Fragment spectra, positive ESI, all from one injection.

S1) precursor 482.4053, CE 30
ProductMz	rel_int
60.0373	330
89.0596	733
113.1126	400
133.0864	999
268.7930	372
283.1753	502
C25H56NO7+; most likely C25H52O7 as [M+NH4]+. No structure assigned. RT = 525 s.
Candidates for C25H52O7 [M+NH4]+, with the chance of each: CCCCCCCCCCCCCOCCOCCOCCOCCOCCOCCO: 30%; CCCCCCCCCCCC(C)OCCOCCOCCOCCOCCOCCO (in silico): 4%; CC(C)CCCCCCCCCCOCCOCCOCCOCCOCCOCCO: 3%; none of these: 63%

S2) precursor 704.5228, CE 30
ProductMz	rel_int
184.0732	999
Lipid PC 30:1 (C38H74NO8P, [M+H]+); chains and positions are not fixed. RT = 521 s

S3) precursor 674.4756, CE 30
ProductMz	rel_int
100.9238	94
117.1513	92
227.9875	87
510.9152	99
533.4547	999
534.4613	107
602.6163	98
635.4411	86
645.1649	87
Level 3: PE 31:2 | C36H68NO8P | [M+H]+. RT = 521 s

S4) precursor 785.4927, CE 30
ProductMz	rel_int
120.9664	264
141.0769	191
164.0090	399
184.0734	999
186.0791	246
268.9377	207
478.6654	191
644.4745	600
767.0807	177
Not annotated. RT = 517 s

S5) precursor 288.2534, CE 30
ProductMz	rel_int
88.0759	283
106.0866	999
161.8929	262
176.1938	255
Fragments: 106.0866 C4H12NO2+, 88.0759 C4H10NO+. C16H34NO3+; most likely C16H33NO3 as [M+H]+. No structure assigned. RT = 517 s.
Candidates for C16H33NO3 [M+H]+, with the chance of each: Lauryl diethanolamide, CCCCCCCCCCCC(=O)N(CCO)CCO: 32%; none of these: 68%

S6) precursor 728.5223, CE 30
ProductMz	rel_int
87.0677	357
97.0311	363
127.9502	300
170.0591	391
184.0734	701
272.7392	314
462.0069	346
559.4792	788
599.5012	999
Fragments: 599.5012 C39H67O4+, 184.0734 C5H15NO4P+, 170.0591 C11H8NO+. phosphatidylcholine; PC 32:3; C40H74NO8P; [M+H]+. RT = 525 s

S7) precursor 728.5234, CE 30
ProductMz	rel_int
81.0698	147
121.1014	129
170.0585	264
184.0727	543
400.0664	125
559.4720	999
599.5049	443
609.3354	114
Lipid: PC 32:3 (C40H74NO8P, [M+H]+). Only the total of carbons and double bonds is known. RT = 518 s

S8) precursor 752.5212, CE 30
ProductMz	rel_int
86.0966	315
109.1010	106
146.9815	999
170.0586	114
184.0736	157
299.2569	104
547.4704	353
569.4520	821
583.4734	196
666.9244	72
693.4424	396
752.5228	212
Fragment formulas: 146.9815 C2H5NaO4P+, 86.0966 C5H12N+. C40H76NNaO8P+; most likely C40H76NO8P as [M+Na]+. No structure assigned. RT = 524 s

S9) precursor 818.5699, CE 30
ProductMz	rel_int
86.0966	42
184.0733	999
Fragments: 184.0733 C5H15NO4P+, 86.0966 C5H12N+. Composition C47H81NO8P+; not identified further. Class: Glycerophospholipids. RT = 520 s

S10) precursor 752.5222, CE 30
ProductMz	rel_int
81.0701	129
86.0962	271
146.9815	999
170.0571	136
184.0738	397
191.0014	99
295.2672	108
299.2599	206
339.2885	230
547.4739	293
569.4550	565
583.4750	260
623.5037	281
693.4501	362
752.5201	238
Fragment formulas: 569.4550 C37H61O4+, 146.9815 C2H5NaO4P+. C40H76NNaO8P+; most likely C40H76NO8P as [M+Na]+. No structure assigned. Class: Glycerophospholipids. RT = 518 s

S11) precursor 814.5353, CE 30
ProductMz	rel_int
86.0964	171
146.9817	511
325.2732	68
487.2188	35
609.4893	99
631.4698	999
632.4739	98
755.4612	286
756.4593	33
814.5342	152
Peaks explained: 755.4612 C42H69NaO8P+, 146.9817 C2H5NaO4P+, 86.0964 C5H12N+. C45H78NNaO8P+; most likely C45H78NO8P as [M+Na]+. No structure assigned. Class: Glycerophospholipids. RT = 526 s

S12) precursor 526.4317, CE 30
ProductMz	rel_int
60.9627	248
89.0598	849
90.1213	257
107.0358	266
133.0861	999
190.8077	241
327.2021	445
Composition C27H60NO8+; not identified further. Class: Organooxygen compounds. RT = 517 s

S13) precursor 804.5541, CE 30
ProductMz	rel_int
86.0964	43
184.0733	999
Lipid PC 38:7 (C46H78NO8P, [M+H]+); chains and positions are not fixed. RT = 520 s

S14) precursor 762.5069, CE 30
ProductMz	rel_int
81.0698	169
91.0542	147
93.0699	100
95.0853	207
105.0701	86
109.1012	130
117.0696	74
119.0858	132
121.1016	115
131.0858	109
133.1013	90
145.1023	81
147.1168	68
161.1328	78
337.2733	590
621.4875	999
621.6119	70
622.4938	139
Fragments: 621.4875 C41H65O4+, 337.2733 C21H37O3+, 119.0858 C9H11+, 95.0853 C7H11+, 91.0542 C7H7+, 81.0698 C6H9+. phosphatidylethanolamine; PE 38:7; C43H72NO8P; [M+H]+. RT = 520 s

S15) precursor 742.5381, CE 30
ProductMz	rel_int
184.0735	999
C41H77NO8P+; most likely C41H76NO8P as [M+H]+. No structure assigned. Class: Glycerophospholipids. RT = 520 s

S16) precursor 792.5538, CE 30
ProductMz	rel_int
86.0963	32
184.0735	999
Tentative composition C45H79NO8P+. RT = 521 s

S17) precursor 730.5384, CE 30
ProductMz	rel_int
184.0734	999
Composition C40H77NO8P+; not identified further. RT = 520 s

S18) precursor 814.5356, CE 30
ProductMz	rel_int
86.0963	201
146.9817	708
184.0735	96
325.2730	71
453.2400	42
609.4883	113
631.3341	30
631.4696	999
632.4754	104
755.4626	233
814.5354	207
Peaks explained: 755.4626 C42H69NaO8P+, 146.9817 C2H5NaO4P+, 86.0963 C5H12N+. C45H78NNaO8P+; most likely C45H78NO8P as [M+Na]+. No structure assigned. RT = 520 s

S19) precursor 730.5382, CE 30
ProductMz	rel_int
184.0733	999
Composition C40H77NO8P+; not identified further. RT = 526 s

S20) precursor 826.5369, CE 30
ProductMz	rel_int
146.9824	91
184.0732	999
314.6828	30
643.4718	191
Composition C46H78NNaO8P+; not identified further. This ion alone may not settle the call. RT = 519 s

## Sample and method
Organism or sample type: Caenorhabditis elegans
Instrument: Thermo Orbitrap ID-X Tribrid
Run details: material: whole worms (day 1 adults); medium: NGM plates with OP50, 51 mM NaCl; time: day 1 adult; method: positive mode lipidomics, C18; genotype: wild type; chromatography: Reversed phase; Thermo Accucore Vanquish C18+ UHPLC (100 x 2.1mm, 1.5um)
Data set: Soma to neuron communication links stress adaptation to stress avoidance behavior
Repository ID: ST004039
